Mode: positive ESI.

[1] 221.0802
133.065 <3>
147.080 <5> C10H11O+ loss of C2H2O3
157.064 <4>
161.059 <100> C10H9O2+ loss of C2H4O2
162.063 <7>
175.075 <13> C11H11O2+ loss of CH2O2
203.070 <8> C12H11O3+ loss of H2O
221.080 <29> C12H13O4+ (precursor)
Assignment: The ion is C12H13O4+. Confidence 1.00. Retention time: 442 s.

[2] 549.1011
65.076 <2>
70.065 <3>
72.921 <2>
86.096 <3>
100.912 <2>
157.074 <2>
198.946 <2>
231.028 <100> C12H7O5+
232.031 <10>
243.029 <5> C13H7O5+
258.932 <3>
259.097 <2>
413.099 <5>
423.846 <3>
427.081 <11> C25H15O7+
441.095 <10> C26H17O7+
455.761 <3>
457.092 <5> C26H17O8+ loss of C2H4O4
467.078 <4> C27H15O8+ loss of CH6O4
469.091 <19> C27H17O8+ loss of CH4O4
485.086 <63> C27H17O9+ loss of CH2O2 + H2O
486.088 <15>
487.102 <24> C27H19O9+ loss of CH2O3
488.103 <3>
495.071 <29> C28H15O9+ loss of 3 H2O
496.073 <3>
513.080 <65> C28H17O10+ loss of 2 H2O
514.083 <13>
531.086 <4>
Assignment: Ion C28H21O12+, likely [M+H]+ of C28H20O12; structure open. Confidence 0.92. Retention time: 451 s.

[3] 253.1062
55.018 <5> C3H3O+
59.050 <6> C3H7O+
73.065 <6> C4H9O+
87.044 <5> C4H7O2+
93.041 <5>
95.086 <9> C7H11+
98.984 <9>
101.060 <10> C5H9O2+
107.086 <6> C8H11+
111.998 <5>
119.049 <21> C8H7O+
147.044 <44> C9H7O2+
150.026 <8>
161.059 <49> C10H9O2+ loss of C3H8O3
163.074 <6> C10H11O2+ loss of C3H6O3
170.973 <8>
175.039 <10> C10H7O3+ loss of C3H10O2
175.075 <6> C11H11O2+ loss of C2H6O3
177.053 <5> C10H9O3+ loss of C3H8O2
179.070 <100> C10H11O3+ loss of C3H6O2
187.075 <11> C12H11O2+ loss of CH6O3
191.034 <23> C10H7O4+ loss of C3H10O
225.004 <11>
230.050 <6>
Assignment: The ion is C13H17O5+. Confidence 1.00. Retention time: 453 s.
Candidates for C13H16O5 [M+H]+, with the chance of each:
- 0.27 COc1cc(C=CC=O)ccc1OC(CO)CO
- 0.73 other

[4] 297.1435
59.050 <3>
81.034 <7> C5H5O+
147.091 <2>
149.023 <10> C8H5O3+
163.086 <34> C9H11N2O+
175.086 <100> C10H11N2O+
176.089 <7>
205.097 <8> C11H13N2O2+ loss of C3H8O3
214.918 <3>
215.118 <6> C13H15N2O+ loss of CH6O4
217.050 <2>
223.060 <5> C11H11O5+ loss of C3H10N2
236.064 <2>
243.113 <13> C14H15N2O2+ loss of 3 H2O
260.099 <2>
261.123 <10> C14H17N2O3+ loss of 2 H2O
279.132 <38> C14H19N2O4+ loss of H2O
280.136 <3>
297.142 <31> C14H21N2O5+ (precursor)
Assignment: Ion C14H21N2O5+, likely [M+H]+ of C14H20N2O5; structure open. Likely class: Benzimidazoles. Confidence 0.98. Retention time: 454 s.
Candidates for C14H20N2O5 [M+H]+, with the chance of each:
- 0.16 Cc1cc2[nH]c(=O)n(CC(O)C(O)C(O)CO)c2cc1C (in silico)
- 0.84 other

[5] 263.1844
56.999 <6>
67.055 <11> C5H7+
69.071 <6> C5H9+
73.885 <5>
79.054 <6> C6H7+
81.070 <15> C6H9+
85.065 <27> C5H9O+
93.070 <15> C7H9+
95.086 <25> C7H11+
97.064 <7> C6H9O+
100.139 <6>
105.070 <10> C8H9+
107.086 <28> C8H11+
109.101 <100> C8H13+
121.101 <8> C9H13+
123.080 <7> C8H11O+
123.117 <10> C9H15+
127.111 <35> C8H15O+
133.101 <15> C10H13+
139.040 <6>
148.812 <7>
149.132 <60> C11H17+
150.135 <7>
151.112 <30> C10H15O+
152.115 <7>
163.148 <41> C12H19+
173.132 <12> C13H17+ loss of H10O5
191.142 <65> C13H19O+ loss of H8O4
209.153 <75> C13H21O2+ loss of 3 H2O
210.155 <9>
227.165 <38> C13H23O3+ loss of 2 H2O
238.727 <7>
Assignment: Ion C13H27O5+, likely [M+H]+ of C13H26O5; structure open. Confidence 0.98. Retention time: 455 s.

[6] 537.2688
70.066 <100> C4H8N+
86.060 <17> C4H8NO+
86.097 <19> C5H12N+
115.087 <41> C5H11N2O+
116.071 <29> C5H10NO2+
131.082 <5> C5H11N2O2+
137.070 <3>
149.044 <10> C5H9O5+
152.081 <4>
167.055 <4>
183.149 <14> C10H19N2O+
195.101 <5> C11H15O3+
209.152 <14>
210.160 <13> C11H20N3O+
211.145 <4> C11H19N2O2+
223.075 <12> C15H11O2+
226.122 <12> C15H16NO+
228.170 <3>
236.106 <52> C16H14NO+
237.111 <4>
248.107 <4> C17H14NO+
250.154 <32> C13H20N3O2+
251.158 <5>
265.086 <11> C17H13O3+
268.166 <10> C13H22N3O3+
281.052 <10> C10H9N4O6+
281.126 <3>
282.112 <30> C17H16NO3+
283.115 <4>
299.061 <23>
299.136 <10>
344.975 <4>
396.191 <4>
424.187 <5> C23H26N3O5+
492.249 <9> C28H34N3O5+ loss of CH3NO
537.270 <4> C29H37N4O6+ (precursor)
Assignment: Ion C29H37N4O6+, likely [M+H]+ of C29H36N4O6; structure open. Confidence 0.91. Retention time: 455 s.

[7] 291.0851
109.101 <3>
123.044 <3>
136.952 <2>
139.039 <7> C7H7O3+
189.054 <35> C11H9O3+
203.069 <3>
207.065 <24> C11H11O4+ loss of C4H4O2
209.154 <3>
217.086 <4> C13H13O3+ loss of C2H2O3
233.043 <2>
245.080 <7> C14H13O4+ loss of CH2O2
258.052 <7>
273.075 <100> C15H13O5+ loss of H2O
274.078 <14>
291.085 <31> C15H15O6+ (precursor)
Assignment: Ion C15H15O6+, likely [M+H]+ of C15H14O6; structure open. Confidence 0.99. Retention time: 456 s.

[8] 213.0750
69.070 <2>
81.070 <3>
84.960 <3>
89.060 <3>
95.049 <12> C6H7O+
107.049 <6> C7H7O+
107.085 <3>
123.044 <10> C7H7O2+ loss of C3H6O3
135.044 <100> C8H7O2+ loss of C2H6O3
135.080 <2>
136.047 <14>
141.054 <9> C7H9O3+ loss of C3H4O2
153.055 <4>
163.075 <3>
167.070 <13> C9H11O3+ loss of CH2O2
171.065 <3>
195.065 <3>
195.101 <6>
195.122 <3>
197.117 <3>
Assignment: The ion is C10H13O5+. Confidence 1.00. Retention time: 460 s.

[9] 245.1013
55.055 <5> C4H7+
71.049 <4> C4H7O+
79.055 <5> C6H7+
81.034 <21> C5H5O+
81.070 <7> C6H9+
83.049 <9> C5H7O+
83.086 <8> C6H11+
95.049 <34> C6H7O+
95.086 <8> C7H11+
101.060 <9> C5H9O2+
109.028 <64> C6H5O2+
109.101 <5> C8H13+
111.044 <30> C6H7O2+
119.086 <17> C9H11+
123.044 <67> C7H7O2+
123.081 <7> C8H11O+
127.039 <29> C6H7O3+
129.055 <5> C6H9O3+
133.101 <5> C10H13+
139.075 <4> C8H11O2+
141.054 <100> C7H9O3+
141.091 <18> C8H13O2+
145.101 <8>
153.054 <19> C8H9O3+ loss of C3H8O3
155.070 <46> C8H11O3+ loss of C3H6O3
167.070 <20> C9H11O3+ loss of C2H6O3
169.049 <16> C8H9O4+ loss of C3H8O2
169.086 <7> C9H13O3+ loss of C2H4O3
171.064 <45> C8H11O4+ loss of C3H6O2
185.081 <8> C9H13O4+ loss of C2H4O2
195.064 <37> C10H11O4+ loss of CH6O2
201.112 <16> C10H17O4+ loss of CO2
209.081 <5> C11H13O4+ loss of 2 H2O
209.118 <6>
213.075 <52> C10H13O5+ loss of CH4O
227.091 <34> C11H15O5+ loss of H2O
Assignment: Ion C11H17O6+, likely [M+H]+ of C11H16O6; structure open. Confidence 0.89. Retention time: 462 s.

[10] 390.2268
114.091 <9> C6H12NO+
149.023 <37> C8H5O3+
167.071 <2>
181.122 <3>
207.099 <2>
209.117 <2>
219.101 <2>
303.207 <3>
310.214 <3>
312.124 <3>
327.221 <7>
328.225 <100> C21H30NO2+ loss of CH2O3
329.229 <11>
347.234 <2>
372.214 <2>
390.226 <99> C22H32NO5+ (precursor)
Assignment: Formula only (level 4): ion C22H32NO5+; adduct uncertain. Retention time: 462 s.

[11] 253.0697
95.086 <3>
98.984 <2>
101.060 <8> C5H9O2+
123.044 <3>
133.065 <3>
147.044 <4>
149.023 <2>
149.060 <2>
150.027 <2>
161.059 <16> C10H9O2+ loss of C2H4O4
163.038 <34> C9H7O3+ loss of C3H6O3
175.039 <7> C10H7O3+ loss of C2H6O3
175.075 <4>
177.054 <2>
179.069 <3>
187.075 <9>
189.054 <60> C11H9O3+ loss of CH2O2 + H2O
191.033 <25> C10H7O4+ loss of C2H6O2
191.070 <2>
193.049 <29> C10H9O4+ loss of C2H4O2
205.049 <87> C11H9O4+ loss of CH4O2
206.053 <4>
207.066 <4>
217.049 <100> C12H9O4+ loss of 2 H2O
218.053 <7>
235.059 <66> C12H11O5+ loss of H2O
235.082 <3>
236.062 <6>
253.070 <4> C12H13O6+ (precursor)
Assignment: Ion C12H13O6+, likely [M+H]+ of C12H12O6; structure open. Confidence 0.95. Retention time: 463 s.
Candidates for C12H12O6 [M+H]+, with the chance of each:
- 0.10 Desmethyldiaportinol, O=c1oc(CC(O)CO)cc2cc(O)cc(O)c12
- 0.90 other

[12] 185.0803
69.045 <5>
75.026 <5>
81.070 <3>
83.086 <2>
84.960 <37>
93.037 <3>
93.070 <5> C7H9+ loss of C2H4O4
97.065 <2>
99.969 <3>
102.970 <2>
107.085 <7> C8H11+ loss of CH2O4
109.064 <2>
109.101 <3>
110.036 <3>
111.080 <2>
117.980 <5>
121.101 <5>
123.117 <3>
125.060 <28> C7H9O2+ loss of C2H4O2
125.986 <8>
133.101 <2>
139.111 <2>
143.063 <9>
149.132 <4>
153.054 <100> C8H9O3+ loss of CH4O
154.062 <25> C8H10O3+•
167.100 <4>
170.057 <11> C8H10O4+•
185.080 <46> C9H13O4+ (precursor)
Assignment: Ion C9H13O4+, likely [M+H]+ of C9H12O4; structure open. Confidence 0.97. Retention time: 464 s.

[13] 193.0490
59.050 <4>
91.055 <2>
103.054 <6> C8H7+ loss of C2H2O4
105.070 <3>
119.049 <7> C8H7O+ loss of C2H2O3
133.065 <5>
147.044 <100> C9H7O2+ loss of CH2O2
147.080 <3>
148.047 <6>
151.039 <3>
161.059 <8>
175.039 <21> C10H7O3+ loss of H2O
193.049 <60> C10H9O4+ (precursor)
Assignment: The ion is C10H9O4+. Confidence 1.00. Retention time: 466 s.

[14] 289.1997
69.070 <7> C5H9+
71.050 <11> C4H7O+
81.070 <16> C6H9+
91.055 <7> C7H7+
93.070 <22> C7H9+
95.049 <19> C6H7O+
95.086 <21> C7H11+
105.070 <18> C8H9+
107.086 <46> C8H11+
109.101 <93> C8H13+
119.086 <50> C9H11+
121.101 <36> C9H13+
123.117 <16> C9H15+
125.096 <21> C8H13O+
127.111 <17> C8H15O+
133.101 <12> C10H13+
135.080 <14> C9H11O+
135.116 <44> C10H15+
137.096 <24> C9H13O+
145.100 <27> C11H13+
147.117 <57> C11H15+
149.095 <13> C10H13O+
151.111 <51> C10H15O+
153.127 <71> C10H17O+
165.127 <17>
175.148 <27> C13H19+
189.163 <46> C14H21+
191.179 <12> C14H23+ loss of CH6O5
193.158 <46> C13H21O+ loss of C2H8O4
199.147 <12> C15H19+ loss of H10O5
207.174 <7> C14H23O+ loss of CH6O4
217.158 <39> C15H21O+ loss of H8O4
235.169 <100> C15H23O2+ loss of 3 H2O
242.118 <11>
253.179 <60> C15H25O3+ loss of 2 H2O
274.046 <69>
Assignment: Ion C15H29O5+, likely [M+H]+ of C15H28O5; structure open. Confidence 0.93. Retention time: 467 s.

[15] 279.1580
57.071 <8> C4H9+
107.049 <2>
133.064 <2>
135.044 <6> C8H7O2+
145.064 <5> C10H9O+
149.023 <100> C8H5O3+
150.026 <5>
159.080 <2>
161.059 <9> C10H9O2+
173.096 <3>
185.096 <3>
193.049 <10> C10H9O4+ loss of C6H14
219.065 <12>
221.044 <13>
261.075 <11>
261.149 <2>
279.157 <2> C16H23O4+ (precursor)
Assignment: Ion C16H23O4+, likely [M+H]+ of C16H22O4; structure open. Confidence 1.00. Retention time: 468 s.
Candidates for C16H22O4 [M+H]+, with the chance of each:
- 0.46 Dibutyl phthalate, CCCCOC(=O)c1ccccc1C(=O)OCCCC
- 0.08 Diisobutyl phthalate, CC(C)COC(=O)c1ccccc1C(=O)OCC(C)C
- 0.46 other

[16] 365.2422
304.190 <100> C18H26NO3+ loss of C2H7NO
305.193 <16>
347.231 <2>
365.242 <21> C20H33N2O4+ (precursor)
Assignment: Ion C20H33N2O4+, likely [M+H]+ of C20H32N2O4; structure open. Confidence 0.81. Retention time: 468 s.

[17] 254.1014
109.101 <2>
147.044 <4>
147.116 <2>
159.044 <5> C10H7O2+ loss of C2H9NO3
163.039 <5> C9H7O3+ loss of C3H9NO2
173.059 <6> C11H9O2+ loss of CH7NO3
175.038 <100> C10H7O3+ loss of C2H9NO2
176.042 <6>
191.069 <6> C11H11O3+ loss of CH5NO2
201.054 <20> C12H9O3+ loss of 2 H2O + NH3
202.057 <2>
219.064 <74> C12H11O4+ loss of H2O + NH3
220.068 <6>
237.075 <27> C12H13O5+ loss of NH3
238.078 <2>
Assignment: Ion C12H16NO5+, likely [M+NH4]+ of C12H12O5; structure open. Confidence 1.00. Retention time: 468 s.

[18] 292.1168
81.034 <4> C5H5O+
81.070 <8> C6H9+
93.070 <10> C7H9+
95.086 <9> C7H11+
97.065 <5> C6H9O+
107.086 <8> C8H11+
109.065 <3>
121.065 <3>
124.039 <100> C6H6NO2+
133.065 <9> C9H9O+
135.044 <5> C8H7O2+
135.080 <11> C9H11O+
140.034 <10> C6H6NO3+
145.065 <8> C10H9O+
149.060 <3>
158.044 <37> C6H8NO4+
161.060 <13> C10H9O2+
169.085 <3>
173.060 <10> C11H9O2+
175.039 <4>
177.054 <8> C10H9O3+
189.055 <8> C11H9O3+
190.085 <17> C11H12NO2+
194.044 <14> C9H8NO4+ loss of C6H10O
201.127 <3>
203.070 <9> C12H11O3+ loss of C3H7NO2
207.064 <18> C11H11O4+ loss of C4H7NO
218.080 <16> C12H12NO3+ loss of C3H6O2
220.059 <27> C11H10NO4+ loss of C4H8O
229.123 <3>
233.080 <15> C13H13O4+ loss of C2H5NO
273.074 <19>
274.079 <6>
274.107 <51> C15H16NO4+ loss of H2O
275.127 <9>
292.117 <31> C15H18NO5+ (precursor)
Assignment: The ion is C15H18NO5+. Confidence 0.98. Retention time: 469 s.

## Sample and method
The study covers: Bacteria, Fungi
Instrument: Q Exactive Plus
Material: building material coupon swab
Setting: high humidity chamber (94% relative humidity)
Study: Microbial and metabolic succession on common building materials under high humidity conditions
